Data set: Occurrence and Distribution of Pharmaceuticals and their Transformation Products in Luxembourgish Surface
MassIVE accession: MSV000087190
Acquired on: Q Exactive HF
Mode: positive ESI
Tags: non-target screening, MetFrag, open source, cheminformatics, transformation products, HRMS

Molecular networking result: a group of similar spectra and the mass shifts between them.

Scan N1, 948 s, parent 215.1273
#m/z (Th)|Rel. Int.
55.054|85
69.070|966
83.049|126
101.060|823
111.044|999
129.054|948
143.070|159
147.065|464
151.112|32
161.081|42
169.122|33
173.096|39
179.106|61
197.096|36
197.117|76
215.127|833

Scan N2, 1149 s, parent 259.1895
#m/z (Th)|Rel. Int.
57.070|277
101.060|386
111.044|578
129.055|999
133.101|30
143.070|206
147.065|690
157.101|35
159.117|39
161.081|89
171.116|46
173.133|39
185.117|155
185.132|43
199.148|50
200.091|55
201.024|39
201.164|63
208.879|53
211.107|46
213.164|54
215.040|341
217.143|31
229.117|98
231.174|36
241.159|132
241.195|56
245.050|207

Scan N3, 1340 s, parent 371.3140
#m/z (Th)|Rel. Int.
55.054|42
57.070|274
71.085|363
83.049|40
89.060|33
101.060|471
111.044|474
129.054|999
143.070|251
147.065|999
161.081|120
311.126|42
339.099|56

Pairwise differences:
N2 to N3: +112.124, +C8H16
N1 to N3: +156.187, +C11H24

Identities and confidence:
N3: Formula C22H42O4, ion [M+H]+. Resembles Di(2-ethylhexyl) adipate (O=C(CCCCC(=O)OCC(CC)CCCC)OCC(CC)CCCC) but not peak for peak; possibly an isomer.
N2: C14H27O4+; most likely C14H26O4 as [M+H]+. No structure assigned.
N1: Main product ions: 111.044 C6H7O2+, 69.070 C5H9+. C11H19O4+; most likely C11H18O4 as [M+H]+. No structure assigned. Confidence 0.88.
